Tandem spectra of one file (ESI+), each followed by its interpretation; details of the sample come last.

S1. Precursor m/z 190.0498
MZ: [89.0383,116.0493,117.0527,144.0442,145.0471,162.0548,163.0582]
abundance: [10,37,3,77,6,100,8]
ann: ["C7H5+ (C3H3NO3 lost)","C8H6N+ (C2H2O3 lost)",null,"C9H6NO+ (CH2O2 lost)",null,"C9H8NO2+ (CO lost)",null]
What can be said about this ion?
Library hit: Kynurenic acid; C10H7NO3; [M+H]+; O=C(O)c1cc(O)c2ccccc2n1. Alternative with the same formula: 1-oxo-1,2-dihydroisoquinoline-3-carboxylic acid (O=C(O)c1cc2ccccc2c(=O)[nH]1). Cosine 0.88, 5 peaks. Retention 83 s.

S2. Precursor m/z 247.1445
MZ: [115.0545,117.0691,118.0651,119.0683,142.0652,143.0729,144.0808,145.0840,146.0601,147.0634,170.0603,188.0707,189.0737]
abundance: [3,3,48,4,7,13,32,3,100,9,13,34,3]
ann: [null,null,"C8H8N+ (C6H11NO2 lost)",null,"C10H8N+ (C4H11NO2 lost)","C10H9N+•","C10H10N+ (C4H9NO2 lost)",null,"C9H8NO+ (C5H11NO lost)",null,"C11H8NO+ (C3H11NO lost)","C11H10NO2+ (C3H9N lost)",null]
What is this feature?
The ion is C14H19N2O2+. Class: Carboxylic acids and derivatives. Confidence 1.00. Retention 92 s.

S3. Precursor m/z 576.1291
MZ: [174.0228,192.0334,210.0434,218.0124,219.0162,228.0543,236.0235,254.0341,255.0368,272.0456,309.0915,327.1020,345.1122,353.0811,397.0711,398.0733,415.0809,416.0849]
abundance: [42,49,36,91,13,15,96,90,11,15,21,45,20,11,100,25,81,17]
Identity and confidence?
Unassigned. Retention 98 s.

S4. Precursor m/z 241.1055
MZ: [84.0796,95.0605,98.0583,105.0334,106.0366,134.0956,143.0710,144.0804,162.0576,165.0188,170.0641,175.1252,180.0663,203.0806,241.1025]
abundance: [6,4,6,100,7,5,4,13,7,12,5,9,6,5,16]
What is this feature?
Unassigned. Retention 107 s.

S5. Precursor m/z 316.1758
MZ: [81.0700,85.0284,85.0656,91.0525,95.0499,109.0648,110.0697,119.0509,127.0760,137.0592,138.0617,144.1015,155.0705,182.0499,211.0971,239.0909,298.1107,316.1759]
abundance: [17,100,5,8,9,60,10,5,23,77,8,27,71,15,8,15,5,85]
ann: ["C6H9+","C4H5O2+","C5H9O+",null,"C6H7O+","C7H9O+",null,null,"C7H11O2+ (C8H15NO4 lost)","C8H9O2+ (C7H17NO4 lost)",null,"C7H14NO2+ (C8H12O4 lost)","C8H11O3+ (C7H15NO3 lost)",null,"C11H15O4+ (C4H11NO2 lost)","C12H15O5+ (C3H11NO lost)",null,"C15H26NO6+ (precursor)"]
What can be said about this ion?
Lipid: CAR 8:2;O2 (C15H25NO6, [M+H]+). The places of the oxygens and of any double bond are not determined. Retention 115 s.

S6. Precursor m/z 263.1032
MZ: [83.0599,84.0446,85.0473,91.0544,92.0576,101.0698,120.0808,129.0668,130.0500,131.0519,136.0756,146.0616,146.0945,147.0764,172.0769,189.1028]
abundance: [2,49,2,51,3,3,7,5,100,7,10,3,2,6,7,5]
ann: [null,"C4H6NO+ (C9H9NO3 lost)",null,"C7H7+ (C6H8N2O4 lost)",null,null,"C8H10N+ (C5H5NO4 lost)","C5H9N2O2+ (C8H6O2 lost)","C5H8NO3+ (C8H7NO lost)",null,"C8H10NO+ (C5H5NO3 lost)",null,null,"C5H11N2O3+ (C8H4O lost)",null,"C11H13N2O+ (C2H2O3 lost)"]
What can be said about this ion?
The ion is C13H15N2O4+. Class: Carboxylic acids and derivatives. Confidence 0.96. Retention 116 s.

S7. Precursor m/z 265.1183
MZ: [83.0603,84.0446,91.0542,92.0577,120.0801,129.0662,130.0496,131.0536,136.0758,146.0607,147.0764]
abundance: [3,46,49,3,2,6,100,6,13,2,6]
ann: ["C4H7N2+ (C9H10O4 lost)","C4H6NO+ (C9H11NO3 lost)","C7H7+ benzyl/tropylium",null,null,"C5H9N2O2+ (C8H8O2 lost)","C5H8NO3+ (C8H9NO lost)",null,"C8H10NO+ (C5H7NO3 lost)",null,"C5H11N2O3+ (C8H6O lost)"]
Identity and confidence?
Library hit: Phenylacetylglutamine; C13H16N2O4; [M+H]+; NC(=O)CCC(NC(=O)Cc1ccccc1)C(=O)O. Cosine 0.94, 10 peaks. Retention 117 s.

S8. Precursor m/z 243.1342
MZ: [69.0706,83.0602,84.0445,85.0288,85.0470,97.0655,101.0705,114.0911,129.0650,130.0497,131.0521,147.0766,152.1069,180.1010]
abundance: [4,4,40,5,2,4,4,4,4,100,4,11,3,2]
ann: [null,null,"C4H6NO+ (C7H13NO3 lost)","C4H5O2+ (C7H14N2O2 lost)",null,null,null,"C6H12NO+ (C5H7NO3 lost)","C5H9N2O2+ (C6H10O2 lost)","C5H8NO3+ (C6H11NO lost)",null,"C5H11N2O3+ (C6H8O lost)",null,null]
Identity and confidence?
Likely formula C11H18N2O4 ([M+H]+, ion C11H19N2O4+). Class: Carboxylic acids and derivatives. Confidence 0.99. Retention 117 s.
Chance of each structure for C11H18N2O4 [M+H]+: 5-amino-2-(hex-2-enoylamino)-5-oxopentanoic acid, CCCC=CC(=O)NC(CCC(N)=O)C(=O)O (in silico): 0.19; not listed: 0.81

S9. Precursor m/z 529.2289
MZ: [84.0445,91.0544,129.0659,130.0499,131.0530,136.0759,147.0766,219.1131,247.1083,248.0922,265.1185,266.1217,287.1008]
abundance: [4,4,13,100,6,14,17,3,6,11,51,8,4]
ann: [null,null,"C5H9N2O2+","C5H8NO3+",null,"C8H10NO+","C5H11N2O3+",null,"C13H15N2O3+","C13H14NO4+","C13H17N2O4+",null,null]
Annotation?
The ion is C26H33N4O8+. Class: Carboxylic acids and derivatives. Confidence 1.00. Retention 119 s.

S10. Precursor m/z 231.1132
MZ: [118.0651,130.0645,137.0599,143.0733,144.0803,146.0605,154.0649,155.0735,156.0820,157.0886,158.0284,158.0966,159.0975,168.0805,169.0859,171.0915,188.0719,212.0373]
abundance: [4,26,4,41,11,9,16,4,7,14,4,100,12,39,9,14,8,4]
ann: ["C8H8N+ (C5H7NO2 lost)","C9H8N+ indolylmethyl (quinolinium)",null,"C10H9N+•","C10H10N+ (C3H5NO2 lost)","C9H8NO+ (C4H7NO lost)","C11H8N+ (C2H7NO2 lost)",null,null,"C11H11N+•",null,"C11H12N+ (C2H3NO2 lost)",null,"C12H10N+ (CH5NO2 lost)",null,null,null,null]
Identity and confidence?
Neutral formula C13H14N2O2 ([M+H]+); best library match Tetrahydroharman-3-carboxylic acid, SMILES CC1NC(C(=O)O)Cc2c1[nH]c1ccccc21. Isomers are not excluded. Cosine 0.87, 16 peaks. Retention 126 s.

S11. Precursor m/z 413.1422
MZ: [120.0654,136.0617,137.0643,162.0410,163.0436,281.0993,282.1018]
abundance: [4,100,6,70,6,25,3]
ann: ["C4H10NO3+","C5H6N5+ protonated adenine",null,"C6H4N5O+",null,"C10H13N6O4+ (C5H8O4 lost)",null]
Annotation?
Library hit: N6-Threonylcarbamoyladenosine; C15H20N6O8; [M+H]+; C1(CO)OC(n2cnc3c(NC(=O)NC(C(=O)O)C(C)O)ncnc32)C(O)C1O. Compound class: Purine nucleosides. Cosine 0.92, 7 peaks. Retention 141 s.

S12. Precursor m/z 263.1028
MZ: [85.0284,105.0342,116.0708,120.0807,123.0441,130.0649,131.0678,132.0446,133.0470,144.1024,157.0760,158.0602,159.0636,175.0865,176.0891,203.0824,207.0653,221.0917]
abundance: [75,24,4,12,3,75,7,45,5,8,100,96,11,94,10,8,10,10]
ann: ["C4H5O2+ (C9H10N2O2 lost)","C7H5O+ (C6H10N2O3 lost)",null,"C8H10N+ (C5H5NO4 lost)",null,"C9H8N+ (C4H7NO4 lost)",null,"C8H6NO+ (C5H9NO3 lost)",null,null,"C10H9N2+ (C3H6O4 lost)","C10H8NO+ (C3H7NO3 lost)",null,"C10H11N2O+ (C3H4O3 lost)",null,"C11H11N2O2+ (C2H4O2 lost)","C11H11O4+ (C2H4N2 lost)","C11H13N2O3+ (C2H2O lost)"]
Identity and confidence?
Likely formula C13H14N2O4 ([M+H]+, ion C13H15N2O4+). Confidence 0.95. Retention 141 s.
Chance of each structure for C13H14N2O4 [M+H]+: 2-acetamido-3-(2-oxo-1,3-dihydroindol-3-yl)propanoic acid, CC(=O)NC(CC1C(=O)Nc2ccccc21)C(=O)O: 0.30; CC(=O)N1C(C(=O)O)CC2(O)c3ccccc3NC12: 0.15; not listed: 0.55

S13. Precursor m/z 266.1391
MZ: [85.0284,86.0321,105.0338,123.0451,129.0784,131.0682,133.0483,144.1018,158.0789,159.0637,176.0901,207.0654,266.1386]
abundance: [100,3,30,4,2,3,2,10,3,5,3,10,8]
ann: ["C4H5O2+ (C10H15NO2 lost)",null,"C7H5O+ (C7H15NO3 lost)",null,null,null,null,"C7H14NO2+ (C7H6O2 lost)",null,null,null,"C11H11O4+ (C3H9N lost)","C14H20NO4+ (precursor)"]
Which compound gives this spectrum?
The ion is C14H20NO4+. Class: Benzene and substituted derivatives. Confidence 1.00. Retention 142 s.
Chance of each structure for C14H19NO4 [M+H]+: Benzoyl-carnitine, C[N+](C)(C)CC(CC(=O)[O-])OC(=O)c1ccccc1: 0.30; not listed: 0.70

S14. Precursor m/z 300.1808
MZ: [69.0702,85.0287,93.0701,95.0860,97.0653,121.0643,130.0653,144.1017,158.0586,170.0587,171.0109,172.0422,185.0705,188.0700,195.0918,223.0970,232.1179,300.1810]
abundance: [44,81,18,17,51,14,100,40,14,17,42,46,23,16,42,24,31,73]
ann: ["C5H9+","C4H5O2+","C7H9+","C7H11+","C6H9O+","C8H9O+ (C7H17NO4 lost)","C9H8N+ (C6H18O5 lost)","C7H14NO2+ (C8H12O3 lost)",null,null,null,null,null,null,null,"C12H15O4+ (C3H11NO lost)","C10H18NO5+ (C5H8 lost)","C15H26NO5+ (precursor)"]
Identity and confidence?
Lipid: CAR 8:2;O (C15H25NO5, [M+H]+). The places of the oxygens and of any double bond are not determined. Retention 152 s.

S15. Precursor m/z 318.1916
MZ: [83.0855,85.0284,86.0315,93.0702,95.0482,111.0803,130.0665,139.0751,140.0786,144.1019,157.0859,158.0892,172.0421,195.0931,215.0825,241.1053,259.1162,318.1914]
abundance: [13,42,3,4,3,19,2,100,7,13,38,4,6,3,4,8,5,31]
ann: ["C6H11+","C4H5O2+",null,"C7H9+",null,"C7H11O+",null,"C8H11O2+ (C7H17NO4 lost)",null,"C7H14NO2+ (C8H14O4 lost)","C8H13O3+ (C7H15NO3 lost)",null,null,null,null,null,null,"C15H28NO6+ (precursor)"]
Annotation?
acylcarnitine; CAR 8:1;O2; C15H27NO6; [M+H]+. Only the carbons, unsaturation and extra oxygens of the chain are known. Retention 152 s.

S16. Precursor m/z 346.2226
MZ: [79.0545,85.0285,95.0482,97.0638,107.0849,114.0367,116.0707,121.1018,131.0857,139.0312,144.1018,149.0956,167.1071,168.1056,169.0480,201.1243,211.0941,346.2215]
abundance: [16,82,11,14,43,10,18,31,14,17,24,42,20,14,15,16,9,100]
ann: ["C6H7+","C4H5O2+","C6H7O+",null,"C8H11+",null,"C5H10NO2+","C9H13+","C10H11+",null,"C7H14NO2+","C10H13O+ (C7H19NO5 lost)","C10H15O2+ (C7H17NO4 lost)",null,null,null,null,"C17H32NO6+ (precursor)"]
Identity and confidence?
Lipid: CAR 10:1;O2 (C17H31NO6, [M+H]+). Only the carbons, unsaturation and extra oxygens of the chain are known. Retention 153 s.

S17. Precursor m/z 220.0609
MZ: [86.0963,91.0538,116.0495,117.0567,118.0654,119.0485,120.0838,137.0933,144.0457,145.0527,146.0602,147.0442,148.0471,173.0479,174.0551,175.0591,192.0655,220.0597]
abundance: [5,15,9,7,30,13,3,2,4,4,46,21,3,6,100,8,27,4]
ann: [null,"C7H7+ (C4H3NO4 lost)","C8H6N+ (C3H4O4 lost)",null,"C8H8N+ (C3H2O4 lost)","C8H7O+ (C3H3NO3 lost)",null,null,null,null,"C9H8NO+ (C2H2O3 lost)","C9H7O2+ (C2H3NO2 lost)",null,null,"C10H8NO2+ (CH2O2 lost)",null,"C10H10NO3+ (CO lost)","C11H10NO4+ (precursor)"]
Identity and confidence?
The ion is C11H10NO4+. Confidence 1.00. Retention 159 s.

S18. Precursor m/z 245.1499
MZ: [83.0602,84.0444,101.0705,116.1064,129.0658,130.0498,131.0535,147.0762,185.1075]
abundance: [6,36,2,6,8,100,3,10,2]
ann: ["C4H7N2+ (C7H14O4 lost)","C4H6NO+ (C7H15NO3 lost)","C4H9N2O+ (C7H12O3 lost)","C6H14NO+ (C5H7NO3 lost)","C5H9N2O2+ (C6H12O2 lost)","C5H8NO3+ (C6H13NO lost)",null,"C5H11N2O3+ (C6H10O lost)",null]
Which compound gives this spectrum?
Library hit: CCCCCC(=O)NC(CCC(N)=O)C(=O)O; C11H20N2O4; [M+H]+. Retention 162 s.

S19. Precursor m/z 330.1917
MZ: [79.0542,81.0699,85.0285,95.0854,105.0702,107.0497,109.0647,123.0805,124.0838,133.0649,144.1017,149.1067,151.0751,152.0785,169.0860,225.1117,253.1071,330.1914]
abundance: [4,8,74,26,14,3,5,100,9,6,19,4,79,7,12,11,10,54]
ann: [null,"C6H9+","C4H5O2+","C7H11+","C8H9+",null,"C7H9O+","C8H11O+",null,"C9H9O+ (C7H19NO5 lost)","C7H14NO2+ (C9H14O4 lost)",null,"C9H11O2+ (C7H17NO4 lost)",null,"C9H13O3+ (C7H15NO3 lost)","C12H17O4+ (C4H11NO2 lost)","C13H17O5+ (C3H11NO lost)","C16H28NO6+ (precursor)"]
Identity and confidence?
acylcarnitine; CAR 9:2;O2; C16H27NO6; [M+H]+. Retention 165 s.

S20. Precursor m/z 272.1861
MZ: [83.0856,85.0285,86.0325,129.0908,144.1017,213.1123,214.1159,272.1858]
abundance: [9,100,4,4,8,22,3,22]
ann: ["C6H11+ (C8H15NO4 lost)","C4H5O2+ (C10H21NO2 lost)",null,"C7H13O2+ (C7H13NO2 lost)","C7H14NO2+ (C7H12O2 lost)","C11H17O4+ (C3H9N lost)",null,"C14H26NO4+ (precursor)"]
Best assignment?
[M+H]+ of CAR 7:1, C14H25NO4 (rule-based lipid annotation). The chain is known only by its carbons and double bonds. Retention 184 s.

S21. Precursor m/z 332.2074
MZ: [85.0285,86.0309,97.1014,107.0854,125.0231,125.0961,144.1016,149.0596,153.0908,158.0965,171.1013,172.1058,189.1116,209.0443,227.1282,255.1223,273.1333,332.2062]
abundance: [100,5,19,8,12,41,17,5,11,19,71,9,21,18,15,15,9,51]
ann: ["C4H5O2+",null,"C7H13+","C8H11+","C6H5O3+","C8H13O+","C7H14NO2+ (C9H16O4 lost)","C9H9O2+ (C7H21NO4 lost)","C9H13O2+ (C7H17NO4 lost)","C11H12N+ (C5H18O6 lost)","C9H15O3+ (C7H15NO3 lost)",null,"C9H17O4+ (C7H13NO2 lost)",null,"C12H19O4+ (C4H11NO2 lost)","C13H19O5+ (C3H11NO lost)","C13H21O6+ (C3H9N lost)","C16H30NO6+ (precursor)"]
What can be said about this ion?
Fragments are those of a acylcarnitine. Mass fits CAR 9:1;O2, C16H29NO6, as [M+H]+. The places of the oxygens and of any double bond are not determined. Retention 186 s.

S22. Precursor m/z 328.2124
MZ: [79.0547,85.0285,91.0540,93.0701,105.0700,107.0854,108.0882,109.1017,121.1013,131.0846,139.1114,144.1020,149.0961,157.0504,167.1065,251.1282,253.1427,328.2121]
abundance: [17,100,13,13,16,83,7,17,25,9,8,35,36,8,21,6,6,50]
ann: ["C6H7+","C4H5O2+","C7H7+","C7H9+","C8H9+","C8H11+",null,"C8H13+","C9H13+","C10H11+ (C7H19NO5 lost)","C9H15O+ (C8H15NO4 lost)","C7H14NO2+ (C10H16O3 lost)","C10H13O+ (C7H17NO4 lost)","C7H9O4+ (C10H21NO lost)","C10H15O2+ (C7H15NO3 lost)","C14H19O4+ (C3H11NO lost)","C14H21O4+ (C3H9NO lost)","C17H30NO5+ (precursor)"]
Identity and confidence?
Fragments are those of a acylcarnitine. Mass fits CAR 10:2;O, C17H29NO5, as [M+H]+. Retention 190 s.

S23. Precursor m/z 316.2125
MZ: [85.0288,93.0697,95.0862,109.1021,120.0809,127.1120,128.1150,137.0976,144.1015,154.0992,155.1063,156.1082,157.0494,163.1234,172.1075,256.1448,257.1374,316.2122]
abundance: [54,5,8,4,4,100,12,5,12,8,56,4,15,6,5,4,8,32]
ann: ["C4H5O2+","C7H9+","C7H11+",null,"C8H10N+ (C8H20O5 lost)","C8H15O+ (C8H15NO4 lost)",null,null,"C7H14NO2+ (C9H16O3 lost)",null,"C9H15O2+ (C7H15NO3 lost)",null,"C7H9O4+ (C9H21NO lost)",null,null,null,"C13H21O5+ (C3H9N lost)","C16H30NO5+ (precursor)"]
Which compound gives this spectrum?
acylcarnitine; CAR 9:1;O; C16H29NO5; [M+H]+. Retention 191 s.

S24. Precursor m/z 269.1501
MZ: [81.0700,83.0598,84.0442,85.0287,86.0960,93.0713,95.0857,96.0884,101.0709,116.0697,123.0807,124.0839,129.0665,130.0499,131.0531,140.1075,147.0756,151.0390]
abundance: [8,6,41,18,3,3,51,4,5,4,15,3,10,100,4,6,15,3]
ann: [null,"C4H7N2+ (C9H14O4 lost)","C4H6NO+ (C9H15NO3 lost)","C4H5O2+ (C9H16N2O2 lost)","C5H12N+ (C8H9NO4 lost)",null,"C7H11+ (C6H10N2O4 lost)",null,"C4H9N2O+ (C9H12O3 lost)",null,"C8H11O+ (C5H10N2O3 lost)",null,"C5H9N2O2+ (C8H12O2 lost)","C5H8NO3+ (C8H13NO lost)",null,"C8H14NO+ (C5H7NO3 lost)","C5H11N2O3+ (C8H10O lost)",null]
Annotation?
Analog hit: a known compound | CCCC=CC(=O)NC(CCC(N)=O)C(=O)O | [M+H]+ | delta +26.0157 | +C2H2. Likely C13H20N2O4, observed as [M+H]+. Most simply C2H2 more (two carbons and a double bond), position undetermined. Treat the relationship as a lead only. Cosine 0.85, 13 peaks. Retention 192 s.

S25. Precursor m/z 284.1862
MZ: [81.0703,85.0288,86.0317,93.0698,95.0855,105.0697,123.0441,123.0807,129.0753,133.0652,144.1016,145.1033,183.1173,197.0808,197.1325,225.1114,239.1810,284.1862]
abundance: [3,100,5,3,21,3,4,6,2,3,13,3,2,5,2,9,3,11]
ann: [null,"C4H5O2+ (C11H21NO2 lost)",null,null,"C7H11+ (C8H15NO4 lost)",null,"C7H7O2+ (C8H19NO2 lost)","C8H11O+ (C7H15NO3 lost)",null,null,"C7H14NO2+ (C8H12O2 lost)",null,null,"C10H13O4+ (C5H13N lost)",null,"C12H17O4+ (C3H9N lost)",null,"C15H26NO4+ (precursor)"]
Identity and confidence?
Fragments are those of a acylcarnitine. Mass fits CAR 8:2, C15H25NO4, as [M+H]+. The chain is known only by its carbons and double bonds. Retention 196 s.

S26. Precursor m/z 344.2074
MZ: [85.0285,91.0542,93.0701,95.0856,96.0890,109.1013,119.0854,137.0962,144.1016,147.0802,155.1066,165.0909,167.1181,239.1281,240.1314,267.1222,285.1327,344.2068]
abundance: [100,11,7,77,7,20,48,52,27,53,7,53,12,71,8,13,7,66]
ann: ["C4H5O2+","C7H7+","C7H9+","C7H11+",null,"C8H13+","C9H11+","C9H13O+","C7H14NO2+","C10H11O+ (C7H19NO5 lost)","C9H15O2+ (C8H15NO4 lost)","C10H13O2+ (C7H17NO4 lost)",null,"C13H19O4+ (C4H11NO2 lost)",null,"C14H19O5+ (C3H11NO lost)","C14H21O6+ (C3H9N lost)","C17H30NO6+ (precursor)"]
Which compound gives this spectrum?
[M+H]+ of CAR 10:2;O2, C17H29NO6 (rule-based lipid annotation). The places of the oxygens and of any double bond are not determined. Retention 197 s.

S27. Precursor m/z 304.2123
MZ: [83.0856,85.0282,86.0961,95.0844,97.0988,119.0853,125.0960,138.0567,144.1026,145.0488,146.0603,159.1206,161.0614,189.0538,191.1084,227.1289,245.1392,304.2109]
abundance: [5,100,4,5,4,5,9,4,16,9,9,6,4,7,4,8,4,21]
ann: ["C6H11+","C4H5O2+",null,null,null,"C9H11+ (C6H19NO5 lost)","C8H13O+ (C7H17NO4 lost)",null,"C7H14NO2+ (C8H16O3 lost)","C6H9O4+ (C9H21NO lost)","C9H8NO+ (C6H22O4 lost)",null,null,null,null,null,"C12H21O5+ (C3H9N lost)","C15H30NO5+ (precursor)"]
Which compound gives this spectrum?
Level 3: CAR 8:0;O | C15H29NO5 | [M+H]+. Only the carbons, unsaturation and extra oxygens of the chain are known. Retention 197 s.

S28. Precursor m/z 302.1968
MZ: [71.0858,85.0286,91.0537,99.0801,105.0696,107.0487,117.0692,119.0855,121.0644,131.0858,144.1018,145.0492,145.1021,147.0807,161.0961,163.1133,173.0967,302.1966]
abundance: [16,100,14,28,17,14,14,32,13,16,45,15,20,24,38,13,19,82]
ann: ["C5H11+","C4H5O2+","C7H7+","C6H11O+","C8H9+ (C7H19NO5 lost)","C7H7O+ (C8H21NO4 lost)","C9H9+ (C6H19NO5 lost)","C9H11+ (C6H17NO5 lost)","C8H9O+ (C7H19NO4 lost)","C10H11+ (C5H17NO5 lost)","C7H14NO2+ (C8H14O3 lost)","C6H9O4+ (C9H19NO lost)","C11H13+ (C4H15NO5 lost)","C10H11O+ (C5H17NO4 lost)","C11H13O+ (C4H15NO4 lost)",null,"C12H13O+ (C3H15NO4 lost)","C15H28NO5+ (precursor)"]
Best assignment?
Level 3: CAR 8:1;O | C15H27NO5 | [M+H]+. Retention 202 s.

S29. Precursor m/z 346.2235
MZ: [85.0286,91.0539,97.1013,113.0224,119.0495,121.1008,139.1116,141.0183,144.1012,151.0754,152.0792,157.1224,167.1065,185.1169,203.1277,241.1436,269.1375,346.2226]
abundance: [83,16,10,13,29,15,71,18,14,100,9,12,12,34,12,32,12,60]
ann: ["C4H5O2+","C7H7+","C7H13+","C5H5O3+","C8H7O+","C9H13+","C9H15O+","C6H5O4+","C7H14NO2+","C9H11O2+ (C8H21NO4 lost)",null,"C9H17O2+ (C8H15NO4 lost)","C10H15O2+ (C7H17NO4 lost)","C10H17O3+ (C7H15NO3 lost)","C10H19O4+ (C7H13NO2 lost)","C13H21O4+ (C4H11NO2 lost)","C14H21O5+ (C3H11NO lost)","C17H32NO6+ (precursor)"]
What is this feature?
CAR 10:1;O2, C17H31NO6, [M+H]+; acylcarnitine by its class-specific fragments. Only the carbons, unsaturation and extra oxygens of the chain are known. Retention 203 s.

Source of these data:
Organism: Homo sapiens
MS platform: maXis
Sample: material: urine; method: C18 RP-UHPLC, positive, Bruker maXis Impact; clinical group: pregnant; treatment: after probiotic supplement
Data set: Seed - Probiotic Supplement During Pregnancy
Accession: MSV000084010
